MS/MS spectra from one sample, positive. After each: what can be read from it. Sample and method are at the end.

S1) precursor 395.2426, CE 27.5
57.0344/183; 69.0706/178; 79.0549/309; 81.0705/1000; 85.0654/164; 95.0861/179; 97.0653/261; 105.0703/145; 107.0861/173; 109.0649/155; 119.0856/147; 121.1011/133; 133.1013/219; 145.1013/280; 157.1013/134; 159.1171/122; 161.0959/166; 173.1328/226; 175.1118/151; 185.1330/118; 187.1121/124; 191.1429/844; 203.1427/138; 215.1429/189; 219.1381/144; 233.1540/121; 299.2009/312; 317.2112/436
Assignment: The ion is C22H35O6+. Confidence 1.00.
Peak assignments: 57.0344: C3H5O+; 69.0706: C5H9+; 79.0549: C6H7+; 81.0705: C6H9+; 85.0654: C5H9O+; 95.0861: C7H11+; 97.0653: C6H9O+; 105.0703: C8H9+; 107.0861: C8H11+; 109.0649: C7H9O+; 119.0856: C9H11+; 121.1011: C9H13+; 133.1013: C10H13+; 145.1013: C11H13+; 157.1013: C12H13+; 159.1171: C12H15+; 161.0959: C11H13O+; 173.1328: C13H17+; 175.1118: C12H15O+; 185.1330: C14H17+; 187.1121: C13H15O+; 191.1429: C13H19O+; 203.1427: C14H19O+ (loss of C8H16O5); 215.1429: C15H19O+ (loss of C7H16O5); 219.1381: C14H19O2+ (loss of C8H16O4); 233.1540: C15H21O2+ (loss of C7H14O4); 299.2009: C20H27O2+ (loss of C2H8O4); 317.2112: C20H29O3+ (loss of C2H6O3)

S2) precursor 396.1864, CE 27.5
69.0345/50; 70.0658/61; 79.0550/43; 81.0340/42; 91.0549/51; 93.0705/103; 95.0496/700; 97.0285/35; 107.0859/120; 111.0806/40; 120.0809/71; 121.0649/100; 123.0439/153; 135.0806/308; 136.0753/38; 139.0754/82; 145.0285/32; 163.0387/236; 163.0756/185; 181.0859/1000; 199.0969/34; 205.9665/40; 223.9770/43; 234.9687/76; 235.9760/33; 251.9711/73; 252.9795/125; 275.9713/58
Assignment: Likely formula C16H26O10 ([M+NH4]+, ion C16H30NO10+). Confidence 0.99.
Peak assignments: 69.0345: C4H5O+; 79.0550: C6H7+; 81.0340: C5H5O+; 91.0549: C7H7+; 93.0705: C7H9+; 95.0496: C6H7O+; 107.0859: C8H11+; 111.0806: C7H11O+; 121.0649: C8H9O+; 123.0439: C7H7O2+; 135.0806: C9H11O+; 139.0754: C8H11O2+; 163.0387: C9H7O3+; 163.0756: C10H11O2+; 181.0859: C10H13O3+

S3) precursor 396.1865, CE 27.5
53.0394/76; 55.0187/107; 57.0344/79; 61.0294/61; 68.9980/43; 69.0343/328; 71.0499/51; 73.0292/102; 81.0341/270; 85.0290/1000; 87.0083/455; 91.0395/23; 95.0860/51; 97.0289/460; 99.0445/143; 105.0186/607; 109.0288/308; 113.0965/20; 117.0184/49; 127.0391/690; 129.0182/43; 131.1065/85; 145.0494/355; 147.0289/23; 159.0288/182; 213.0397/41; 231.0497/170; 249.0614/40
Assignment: Likely formula C16H26O10 ([M+NH4]+, ion C16H30NO10+). Confidence 0.99.
Peak assignments: 53.0394: C4H5+; 55.0187: C3H3O+; 57.0344: C3H5O+; 61.0294: C2H5O2+; 68.9980: C3HO2+; 69.0343: C4H5O+; 71.0499: C4H7O+; 73.0292: C3H5O2+; 81.0341: C5H5O+; 85.0290: C4H5O2+; 87.0083: C3H3O3+; 95.0860: C7H11+; 97.0289: C5H5O2+; 99.0445: C5H7O2+; 105.0186: C3H5O4+; 109.0288: C6H5O2+; 117.0184: C4H5O4+; 127.0391: C6H7O3+; 129.0182: C5H5O4+; 131.1065: C7H15O2+; 145.0494: C6H9O4+; 159.0288: C6H7O5+; 213.0397: C9H9O6+ (loss of C7H21NO4); 249.0614: C9H13O8+ (loss of C7H17NO2)
Structure candidates for C16H26O10 [M+NH4]+, most likely first: CCCCCCC(=O)OC1OC(COC(=O)CC(=O)O)C(O)C(O)C1O (in silico) 17%; other 83%

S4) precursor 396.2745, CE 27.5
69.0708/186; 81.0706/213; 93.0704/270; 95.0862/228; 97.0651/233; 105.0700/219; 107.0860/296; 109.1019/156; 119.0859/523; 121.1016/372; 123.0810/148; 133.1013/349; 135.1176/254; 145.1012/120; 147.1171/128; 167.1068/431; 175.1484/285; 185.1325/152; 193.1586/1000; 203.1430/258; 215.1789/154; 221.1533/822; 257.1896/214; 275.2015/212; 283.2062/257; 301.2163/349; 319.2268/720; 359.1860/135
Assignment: The ion is C22H38NO5+. Confidence 0.99.
Peak assignments: 69.0708: C5H9+; 81.0706: C6H9+; 93.0704: C7H9+; 95.0862: C7H11+; 97.0651: C6H9O+; 105.0700: C8H9+; 107.0860: C8H11+; 109.1019: C8H13+; 119.0859: C9H11+; 121.1016: C9H13+; 123.0810: C8H11O+; 133.1013: C10H13+; 135.1176: C10H15+; 145.1012: C11H13+; 147.1171: C11H15+; 167.1068: C10H15O2+; 175.1484: C13H19+; 185.1325: C14H17+; 193.1586: C13H21O+; 203.1430: C14H19O+ (loss of C8H19NO4); 215.1789: C16H23+ (loss of C6H15NO5); 221.1533: C14H21O2+ (loss of C8H17NO3); 275.2015: C18H27O2+ (loss of C4H11NO3); 283.2062: C20H27O+ (loss of C2H11NO4); 301.2163: C20H29O2+ (loss of C2H9NO3); 319.2268: C20H31O3+ (loss of C2H7NO2)

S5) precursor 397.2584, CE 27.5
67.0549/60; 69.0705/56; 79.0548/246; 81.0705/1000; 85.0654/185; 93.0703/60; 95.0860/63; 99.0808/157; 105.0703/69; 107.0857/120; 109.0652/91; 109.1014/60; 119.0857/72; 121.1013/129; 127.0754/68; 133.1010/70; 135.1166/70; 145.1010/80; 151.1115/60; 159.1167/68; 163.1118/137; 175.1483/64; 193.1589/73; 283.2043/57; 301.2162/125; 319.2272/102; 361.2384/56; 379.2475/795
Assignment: The ion is C22H37O6+. Confidence 1.00.
Peak assignments: 67.0549: C5H7+; 69.0705: C5H9+; 79.0548: C6H7+; 81.0705: C6H9+; 85.0654: C5H9O+; 93.0703: C7H9+; 95.0860: C7H11+; 99.0808: C6H11O+; 105.0703: C8H9+; 107.0857: C8H11+; 109.0652: C7H9O+; 109.1014: C8H13+; 119.0857: C9H11+; 121.1013: C9H13+; 127.0754: C7H11O2+; 133.1010: C10H13+; 135.1166: C10H15+; 145.1010: C11H13+; 151.1115: C10H15O+; 159.1167: C12H15+; 163.1118: C11H15O+; 175.1483: C13H19+; 193.1589: C13H21O+; 301.2162: C20H29O2+ (loss of C2H8O4); 319.2272: C20H31O3+ (loss of C2H6O3); 361.2384: C22H33O4+ (loss of 2 H2O); 379.2475: C22H35O5+ (loss of H2O)

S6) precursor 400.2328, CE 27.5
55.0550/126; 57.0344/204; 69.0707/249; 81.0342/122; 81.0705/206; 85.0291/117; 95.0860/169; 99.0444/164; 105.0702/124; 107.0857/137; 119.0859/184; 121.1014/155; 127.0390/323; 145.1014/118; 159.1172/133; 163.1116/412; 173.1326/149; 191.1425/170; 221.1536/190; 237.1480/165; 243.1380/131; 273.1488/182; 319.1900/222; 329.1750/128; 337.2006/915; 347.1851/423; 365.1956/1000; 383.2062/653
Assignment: Likely formula C20H30O7 ([M+NH4]+, ion C20H34NO7+). Confidence 0.97.
Peak assignments: 55.0550: C4H7+; 57.0344: C3H5O+; 69.0707: C5H9+; 81.0342: C5H5O+; 81.0705: C6H9+; 85.0291: C4H5O2+; 95.0860: C7H11+; 99.0444: C5H7O2+; 105.0702: C8H9+; 107.0857: C8H11+; 119.0859: C9H11+; 121.1014: C9H13+; 127.0390: C6H7O3+; 145.1014: C11H13+; 159.1172: C12H15+; 163.1116: C11H15O+; 173.1326: C13H17+; 191.1425: C13H19O+; 221.1536: C14H21O2+ (loss of C6H13NO5); 237.1480: C14H21O3+ (loss of C6H13NO4); 273.1488: C17H21O3+ (loss of C3H13NO4); 319.1900: C19H27O4+ (loss of CH7NO3); 329.1750: C20H25O4+ (loss of H9NO3); 337.2006: C19H29O5+ (loss of CH5NO2); 347.1851: C20H27O5+ (loss of 2 H2O + NH3); 365.1956: C20H29O6+ (loss of H2O + NH3); 383.2062: C20H31O7+ (loss of NH3)

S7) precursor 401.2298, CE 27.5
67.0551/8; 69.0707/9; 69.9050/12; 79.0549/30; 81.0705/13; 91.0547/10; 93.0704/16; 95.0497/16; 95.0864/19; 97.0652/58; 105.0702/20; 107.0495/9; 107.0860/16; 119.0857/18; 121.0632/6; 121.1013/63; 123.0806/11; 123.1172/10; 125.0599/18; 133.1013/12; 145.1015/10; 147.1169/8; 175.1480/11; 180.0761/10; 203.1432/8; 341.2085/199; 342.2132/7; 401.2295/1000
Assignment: Likely formula C22H34O5 ([M+Na]+, ion C22H34NaO5+). Confidence 0.98.
Peak assignments: 67.0551: C5H7+; 69.0707: C5H9+; 79.0549: C6H7+; 81.0705: C6H9+; 91.0547: C7H7+; 93.0704: C7H9+; 95.0497: C6H7O+; 95.0864: C7H11+; 97.0652: C6H9O+; 105.0702: C8H9+; 107.0495: C7H7O+; 107.0860: C8H11+; 119.0857: C9H11+; 121.1013: C9H13+; 123.0806: C8H11O+; 123.1172: C9H15+; 125.0599: C7H9O2+; 133.1013: C10H13+; 145.1015: C11H13+; 147.1169: C11H15+; 175.1480: C13H19+; 203.1432: C14H19O+ (loss of C8H15NaO4); 341.2085: C20H30NaO3+ (loss of C2H4O2); 401.2295: C22H34NaO5+ precursor

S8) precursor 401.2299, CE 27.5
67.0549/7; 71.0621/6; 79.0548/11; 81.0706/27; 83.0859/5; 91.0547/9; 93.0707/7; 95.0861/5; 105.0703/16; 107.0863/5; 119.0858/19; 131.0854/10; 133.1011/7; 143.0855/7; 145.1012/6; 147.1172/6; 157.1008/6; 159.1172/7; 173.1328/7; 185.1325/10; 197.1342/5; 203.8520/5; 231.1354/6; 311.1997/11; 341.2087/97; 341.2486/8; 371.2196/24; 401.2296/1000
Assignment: Likely formula C22H34O5 ([M+Na]+, ion C22H34NaO5+). Confidence 0.98.
Peak assignments: 67.0549: C5H7+; 79.0548: C6H7+; 81.0706: C6H9+; 83.0859: C6H11+; 91.0547: C7H7+; 93.0707: C7H9+; 95.0861: C7H11+; 105.0703: C8H9+; 107.0863: C8H11+; 119.0858: C9H11+; 131.0854: C10H11+; 133.1011: C10H13+; 143.0855: C11H11+; 145.1012: C11H13+; 147.1172: C11H15+; 157.1008: C12H13+; 159.1172: C12H15+; 173.1328: C13H17+; 185.1325: C14H17+; 231.1354: C13H20NaO2+ (loss of C9H14O3); 341.2087: C20H30NaO3+ (loss of C2H4O2); 371.2196: C21H32NaO4+ (loss of CH2O); 401.2296: C22H34NaO5+ precursor

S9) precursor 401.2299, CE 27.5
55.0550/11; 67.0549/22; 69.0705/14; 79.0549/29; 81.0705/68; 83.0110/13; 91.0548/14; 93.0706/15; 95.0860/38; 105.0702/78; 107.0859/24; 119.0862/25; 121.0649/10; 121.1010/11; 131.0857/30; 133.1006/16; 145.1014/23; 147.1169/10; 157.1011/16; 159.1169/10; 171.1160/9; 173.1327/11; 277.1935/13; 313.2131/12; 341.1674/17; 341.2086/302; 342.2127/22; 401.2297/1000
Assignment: Likely formula C22H34O5 ([M+Na]+, ion C22H34NaO5+). Class: Prenol lipids. Confidence 0.96.
Peak assignments: 67.0549: C5H7+; 69.0705: C5H9+; 79.0549: C6H7+; 81.0705: C6H9+; 83.0110: C2H4NaO2+; 91.0548: C7H7+; 93.0706: C7H9+; 95.0860: C7H11+; 105.0702: C8H9+; 107.0859: C8H11+; 119.0862: C9H11+; 131.0857: C10H11+; 133.1006: C10H13+; 145.1014: C11H13+; 157.1011: C12H13+; 341.2086: C20H30NaO3+ (loss of C2H4O2); 401.2297: C22H34NaO5+ precursor

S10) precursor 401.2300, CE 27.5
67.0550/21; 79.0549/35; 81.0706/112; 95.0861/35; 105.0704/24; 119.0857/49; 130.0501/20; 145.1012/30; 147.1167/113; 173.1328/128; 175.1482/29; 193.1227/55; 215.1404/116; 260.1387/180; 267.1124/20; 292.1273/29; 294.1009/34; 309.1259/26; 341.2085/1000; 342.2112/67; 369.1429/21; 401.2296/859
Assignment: Likely formula C22H34O5 ([M+Na]+, ion C22H34NaO5+). Confidence 0.98.
Peak assignments: 81.0706: C6H9+; 119.0857: C9H11+; 147.1167: C11H15+; 173.1328: C13H17+; 193.1227: C12H17O2+; 215.1404: C13H20NaO+ (loss of C9H14O4); 260.1387: C14H21NaO3+•; 341.2085: C20H30NaO3+ (loss of C2H4O2); 401.2296: C22H34NaO5+ precursor

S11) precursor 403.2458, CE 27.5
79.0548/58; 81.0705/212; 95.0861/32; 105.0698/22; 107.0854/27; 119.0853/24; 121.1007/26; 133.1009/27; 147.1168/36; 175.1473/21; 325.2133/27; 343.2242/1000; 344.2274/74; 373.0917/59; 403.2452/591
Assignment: Likely formula C22H36O5 ([M+Na]+, ion C22H36NaO5+). Confidence 0.96.
Peak assignments: 79.0548: C6H7+; 81.0705: C6H9+; 343.2242: C20H32NaO3+ (loss of C2H4O2); 403.2452: C22H36NaO5+ precursor
Structure candidates for C22H36O5 [M+Na]+, most likely first: CC(=O)OC(CC=C(C)C)C(C)CCCC1(C)OCC(=CCO)CCC1=O 5%; CC(=O)OC(CC=C(C)C)C(C)=CCCC1(C)OC1CCC(=CCO)CO 4%; CC(=O)OCC=C1CCC(O)C(C)(CCCC(C)C(=O)CC=C(C)C)OC1 3%; other 88%

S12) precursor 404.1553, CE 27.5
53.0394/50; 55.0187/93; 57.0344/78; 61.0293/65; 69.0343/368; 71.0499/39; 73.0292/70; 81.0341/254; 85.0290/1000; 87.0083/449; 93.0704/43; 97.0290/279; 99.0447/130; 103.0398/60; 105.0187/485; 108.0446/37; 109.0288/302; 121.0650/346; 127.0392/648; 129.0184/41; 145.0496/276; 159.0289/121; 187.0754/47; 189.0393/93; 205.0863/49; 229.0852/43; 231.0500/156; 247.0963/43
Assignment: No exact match. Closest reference: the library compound, Cc1cc(OC2OC(COC(=O)CC(=O)O)C(O)C(O)C2O)c(C(C)C)cc1O ([M+NH4]+ 432.1864), shifted by -28.0313 (-C2H4). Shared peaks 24, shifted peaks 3. Likely C17H22O10, observed as [M+NH4]+. Treat the relationship as a lead only. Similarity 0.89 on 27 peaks.
Peak assignments: 53.0394: C4H5+; 55.0187: C3H3O+; 57.0344: C3H5O+; 61.0293: C2H5O2+; 69.0343: C4H5O+; 71.0499: C4H7O+; 73.0292: C3H5O2+; 81.0341: C5H5O+; 85.0290: C4H5O2+; 87.0083: C3H3O3+; 97.0290: C5H5O2+; 99.0447: C5H7O2+; 103.0398: C4H7O3+; 105.0187: C3H5O4+; 108.0446: C6H6NO+; 109.0288: C6H5O2+; 121.0650: C8H9O+; 127.0392: C6H7O3+; 129.0184: C5H5O4+; 145.0496: C6H9O4+; 159.0289: C6H7O5+; 189.0393: C7H9O6+; 231.0500: C9H11O7+ (loss of C8H15NO3)

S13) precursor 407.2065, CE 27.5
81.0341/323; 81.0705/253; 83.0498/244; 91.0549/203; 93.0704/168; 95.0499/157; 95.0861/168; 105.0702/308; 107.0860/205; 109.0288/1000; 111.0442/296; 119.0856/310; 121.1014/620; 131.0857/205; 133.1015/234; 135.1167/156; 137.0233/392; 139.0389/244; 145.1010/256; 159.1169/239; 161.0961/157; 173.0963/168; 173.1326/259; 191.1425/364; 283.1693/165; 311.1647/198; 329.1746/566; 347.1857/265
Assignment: Likely formula C22H30O7 ([M+H]+, ion C22H31O7+). Confidence 0.84.
Peak assignments: 81.0341: C5H5O+; 81.0705: C6H9+; 83.0498: C5H7O+; 91.0549: C7H7+; 93.0704: C7H9+; 95.0499: C6H7O+; 95.0861: C7H11+; 105.0702: C8H9+; 107.0860: C8H11+; 109.0288: C6H5O2+; 111.0442: C6H7O2+; 119.0856: C9H11+; 121.1014: C9H13+; 131.0857: C10H11+; 133.1015: C10H13+; 135.1167: C10H15+; 137.0233: C7H5O3+; 139.0389: C7H7O3+; 145.1010: C11H13+; 159.1169: C12H15+; 161.0961: C11H13O+; 173.0963: C12H13O+; 173.1326: C13H17+; 191.1425: C13H19O+; 283.1693: C19H23O2+ (loss of C3H8O5); 311.1647: C20H23O3+ (loss of C2H8O4); 329.1746: C20H25O4+ (loss of C2H6O3); 347.1857: C20H27O5+ (loss of C2H4O2)

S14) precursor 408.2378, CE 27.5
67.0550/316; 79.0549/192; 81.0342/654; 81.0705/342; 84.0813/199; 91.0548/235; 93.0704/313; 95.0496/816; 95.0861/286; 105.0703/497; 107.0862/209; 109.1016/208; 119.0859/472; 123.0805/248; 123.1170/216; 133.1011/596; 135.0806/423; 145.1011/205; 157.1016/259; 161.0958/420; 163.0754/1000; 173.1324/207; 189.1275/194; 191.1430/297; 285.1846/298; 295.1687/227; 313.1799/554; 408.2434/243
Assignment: Likely formula C22H30O6 ([M+NH4]+, ion C22H34NO6+). Confidence 0.98.
Peak assignments: 67.0550: C5H7+; 79.0549: C6H7+; 81.0342: C5H5O+; 81.0705: C6H9+; 91.0548: C7H7+; 93.0704: C7H9+; 95.0496: C6H7O+; 95.0861: C7H11+; 105.0703: C8H9+; 107.0862: C8H11+; 109.1016: C8H13+; 119.0859: C9H11+; 123.0805: C8H11O+; 123.1170: C9H15+; 133.1011: C10H13+; 135.0806: C9H11O+; 145.1011: C11H13+; 157.1016: C12H13+; 161.0958: C11H13O+; 163.0754: C10H11O2+; 173.1324: C13H17+; 189.1275: C13H17O+; 191.1430: C13H19O+; 285.1846: C19H25O2+ (loss of C3H9NO4); 295.1687: C20H23O2+ (loss of C2H11NO4); 313.1799: C20H25O3+ (loss of C2H9NO3); 408.2434: C22H34NO6+ precursor

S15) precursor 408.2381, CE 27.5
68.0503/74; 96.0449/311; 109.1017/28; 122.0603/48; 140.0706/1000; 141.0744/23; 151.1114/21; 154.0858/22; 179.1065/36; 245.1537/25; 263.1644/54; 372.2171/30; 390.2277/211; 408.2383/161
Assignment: Likely formula C22H33NO6 ([M+H]+, ion C22H34NO6+). Confidence 0.75.
Peak assignments: 68.0503: C4H6N+; 96.0449: C5H6NO+; 122.0603: C7H8NO+; 140.0706: C7H10NO2+; 263.1644: C16H23O3+ (loss of C6H11NO3); 390.2277: C22H32NO5+ (loss of H2O); 408.2383: C22H34NO6+ precursor

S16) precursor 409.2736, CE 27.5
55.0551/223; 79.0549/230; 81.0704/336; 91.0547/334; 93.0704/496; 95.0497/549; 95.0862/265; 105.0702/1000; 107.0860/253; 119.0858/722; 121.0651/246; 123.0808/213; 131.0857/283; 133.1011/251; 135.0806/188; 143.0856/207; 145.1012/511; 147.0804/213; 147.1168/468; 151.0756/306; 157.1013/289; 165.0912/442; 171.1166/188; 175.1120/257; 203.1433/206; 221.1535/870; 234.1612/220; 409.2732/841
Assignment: The ion is C27H37O3+. Confidence 0.99.
Peak assignments: 55.0551: C4H7+; 79.0549: C6H7+; 81.0704: C6H9+; 91.0547: C7H7+; 93.0704: C7H9+; 95.0497: C6H7O+; 95.0862: C7H11+; 105.0702: C8H9+; 107.0860: C8H11+; 119.0858: C9H11+; 121.0651: C8H9O+; 123.0808: C8H11O+; 131.0857: C10H11+; 133.1011: C10H13+; 135.0806: C9H11O+; 143.0856: C11H11+; 145.1012: C11H13+; 147.0804: C10H11O+; 147.1168: C11H15+; 151.0756: C9H11O2+; 157.1013: C12H13+; 165.0912: C10H13O2+; 171.1166: C13H15+; 175.1120: C12H15O+; 203.1433: C14H19O+; 221.1535: C14H21O2+ (loss of C13H16O); 234.1612: C15H22O2+•; 409.2732: C27H37O3+ precursor

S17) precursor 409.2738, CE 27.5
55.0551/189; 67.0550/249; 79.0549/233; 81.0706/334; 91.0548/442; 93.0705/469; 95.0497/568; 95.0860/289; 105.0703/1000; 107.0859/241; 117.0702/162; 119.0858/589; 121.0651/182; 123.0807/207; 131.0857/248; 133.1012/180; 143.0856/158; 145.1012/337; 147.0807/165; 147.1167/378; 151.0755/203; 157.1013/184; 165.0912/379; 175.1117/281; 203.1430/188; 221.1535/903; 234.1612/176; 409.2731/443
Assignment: The ion is C27H37O3+. Confidence 0.99.
Peak assignments: 55.0551: C4H7+; 67.0550: C5H7+; 79.0549: C6H7+; 81.0706: C6H9+; 91.0548: C7H7+; 93.0705: C7H9+; 95.0497: C6H7O+; 95.0860: C7H11+; 105.0703: C8H9+; 107.0859: C8H11+; 117.0702: C9H9+; 119.0858: C9H11+; 121.0651: C8H9O+; 123.0807: C8H11O+; 131.0857: C10H11+; 133.1012: C10H13+; 143.0856: C11H11+; 145.1012: C11H13+; 147.0807: C10H11O+; 147.1167: C11H15+; 151.0755: C9H11O2+; 157.1013: C12H13+; 165.0912: C10H13O2+; 175.1117: C12H15O+; 203.1430: C14H19O+; 221.1535: C14H21O2+ (loss of C13H16O); 234.1612: C15H22O2+•; 409.2731: C27H37O3+ precursor

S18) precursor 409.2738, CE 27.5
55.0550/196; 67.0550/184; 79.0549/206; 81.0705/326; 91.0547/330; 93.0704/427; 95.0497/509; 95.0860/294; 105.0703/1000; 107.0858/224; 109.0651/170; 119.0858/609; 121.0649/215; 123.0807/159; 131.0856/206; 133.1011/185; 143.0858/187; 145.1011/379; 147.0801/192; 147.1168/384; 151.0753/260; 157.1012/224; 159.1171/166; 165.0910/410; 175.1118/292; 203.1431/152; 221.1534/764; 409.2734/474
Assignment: The ion is C27H37O3+. Class: Prenol lipids. Confidence 0.99.
Peak assignments: 55.0550: C4H7+; 67.0550: C5H7+; 79.0549: C6H7+; 81.0705: C6H9+; 91.0547: C7H7+; 93.0704: C7H9+; 95.0497: C6H7O+; 95.0860: C7H11+; 105.0703: C8H9+; 107.0858: C8H11+; 109.0651: C7H9O+; 119.0858: C9H11+; 121.0649: C8H9O+; 123.0807: C8H11O+; 131.0856: C10H11+; 133.1011: C10H13+; 143.0858: C11H11+; 145.1011: C11H13+; 147.0801: C10H11O+; 147.1168: C11H15+; 151.0753: C9H11O2+; 157.1012: C12H13+; 159.1171: C12H15+; 165.0910: C10H13O2+; 175.1118: C12H15O+; 203.1431: C14H19O+; 221.1534: C14H21O2+ (loss of C13H16O); 409.2734: C27H37O3+ precursor

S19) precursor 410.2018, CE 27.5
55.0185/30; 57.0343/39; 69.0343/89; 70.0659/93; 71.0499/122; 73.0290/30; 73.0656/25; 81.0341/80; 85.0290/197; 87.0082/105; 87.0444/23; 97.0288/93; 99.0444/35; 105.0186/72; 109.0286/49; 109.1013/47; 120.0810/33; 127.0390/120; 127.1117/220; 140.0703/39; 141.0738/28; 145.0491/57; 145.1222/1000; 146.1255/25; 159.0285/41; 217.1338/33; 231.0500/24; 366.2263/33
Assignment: Likely formula C17H28O10 ([M+NH4]+, ion C17H32NO10+). Class: Saccharolipids. Confidence 0.98.
Peak assignments: 69.0343: C4H5O+; 71.0499: C4H7O+; 81.0341: C5H5O+; 85.0290: C4H5O2+; 87.0082: C3H3O3+; 97.0288: C5H5O2+; 105.0186: C3H5O4+; 109.0286: C6H5O2+; 109.1013: C8H13+; 127.0390: C6H7O3+; 127.1117: C8H15O+; 145.0491: C6H9O4+; 145.1222: C8H17O2+; 159.0285: C6H7O5+
Structure candidates for C17H28O10 [M+NH4]+, most likely first: CCCCCC(=O)CCOC1OC(COC(=O)CC(=O)O)C(O)C(O)C1O (in silico) 21%; other 79%

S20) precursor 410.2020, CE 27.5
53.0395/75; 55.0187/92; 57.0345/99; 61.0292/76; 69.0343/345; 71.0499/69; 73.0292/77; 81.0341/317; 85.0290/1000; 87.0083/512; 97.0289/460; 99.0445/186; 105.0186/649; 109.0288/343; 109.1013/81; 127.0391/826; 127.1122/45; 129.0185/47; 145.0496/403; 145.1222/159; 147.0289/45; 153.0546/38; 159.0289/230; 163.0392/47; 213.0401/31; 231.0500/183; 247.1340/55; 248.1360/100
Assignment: Likely formula C17H28O10 ([M+NH4]+, ion C17H32NO10+). Class: Fatty Acyls. Confidence 0.98.
Peak assignments: 53.0395: C4H5+; 55.0187: C3H3O+; 57.0345: C3H5O+; 61.0292: C2H5O2+; 69.0343: C4H5O+; 71.0499: C4H7O+; 73.0292: C3H5O2+; 81.0341: C5H5O+; 85.0290: C4H5O2+; 87.0083: C3H3O3+; 97.0289: C5H5O2+; 99.0445: C5H7O2+; 105.0186: C3H5O4+; 109.0288: C6H5O2+; 109.1013: C8H13+; 127.0391: C6H7O3+; 127.1122: C8H15O+; 129.0185: C5H5O4+; 145.0496: C6H9O4+; 145.1222: C8H17O2+; 147.0289: C5H7O5+; 159.0289: C6H7O5+; 163.0392: C9H7O3+; 247.1340: C15H19O3+ (loss of C2H13NO7)

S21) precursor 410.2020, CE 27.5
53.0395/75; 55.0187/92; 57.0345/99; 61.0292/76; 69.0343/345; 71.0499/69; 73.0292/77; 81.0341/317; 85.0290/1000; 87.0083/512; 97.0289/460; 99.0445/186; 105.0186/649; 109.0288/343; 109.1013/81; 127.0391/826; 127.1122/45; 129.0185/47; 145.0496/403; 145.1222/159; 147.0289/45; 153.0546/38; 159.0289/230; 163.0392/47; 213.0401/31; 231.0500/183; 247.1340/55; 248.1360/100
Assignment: Likely formula C17H28O10 ([M+NH4]+, ion C17H32NO10+). Class: Fatty Acyls. Confidence 0.98.
Peak assignments: 53.0395: C4H5+; 55.0187: C3H3O+; 57.0345: C3H5O+; 61.0292: C2H5O2+; 69.0343: C4H5O+; 71.0499: C4H7O+; 73.0292: C3H5O2+; 81.0341: C5H5O+; 85.0290: C4H5O2+; 87.0083: C3H3O3+; 97.0289: C5H5O2+; 99.0445: C5H7O2+; 105.0186: C3H5O4+; 109.0288: C6H5O2+; 109.1013: C8H13+; 127.0391: C6H7O3+; 127.1122: C8H15O+; 129.0185: C5H5O4+; 145.0496: C6H9O4+; 145.1222: C8H17O2+; 147.0289: C5H7O5+; 159.0289: C6H7O5+; 163.0392: C9H7O3+; 247.1340: C15H19O3+ (loss of C2H13NO7)

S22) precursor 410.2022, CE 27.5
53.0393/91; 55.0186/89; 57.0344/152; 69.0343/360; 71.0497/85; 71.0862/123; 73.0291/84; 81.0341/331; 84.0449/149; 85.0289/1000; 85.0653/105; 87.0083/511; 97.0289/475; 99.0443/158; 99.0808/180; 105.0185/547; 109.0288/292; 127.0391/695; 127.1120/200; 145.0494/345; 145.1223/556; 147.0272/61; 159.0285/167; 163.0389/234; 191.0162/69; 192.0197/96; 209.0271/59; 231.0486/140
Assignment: Likely formula C17H28O10 ([M+NH4]+, ion C17H32NO10+). Confidence 0.96.
Peak assignments: 53.0393: C4H5+; 55.0186: C3H3O+; 57.0344: C3H5O+; 69.0343: C4H5O+; 71.0497: C4H7O+; 71.0862: C5H11+; 73.0291: C3H5O2+; 81.0341: C5H5O+; 85.0289: C4H5O2+; 85.0653: C5H9O+; 87.0083: C3H3O3+; 97.0289: C5H5O2+; 99.0443: C5H7O2+; 99.0808: C6H11O+; 105.0185: C3H5O4+; 109.0288: C6H5O2+; 127.0391: C6H7O3+; 127.1120: C8H15O+; 145.0494: C6H9O4+; 145.1223: C8H17O2+; 159.0285: C6H7O5+; 163.0389: C9H7O3+
Structure candidates for C17H28O10 [M+NH4]+, most likely first: CCCCCC(=O)CCOC1OC(COC(=O)CC(=O)O)C(O)C(O)C1O (in silico) 21%; other 79%

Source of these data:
Organism listed for the study: Leonurus japonicus
Acquired on: Q Exactive
Data set: Reference metabolome of Leonurus japonicus, several tissues, redundant spectra removed
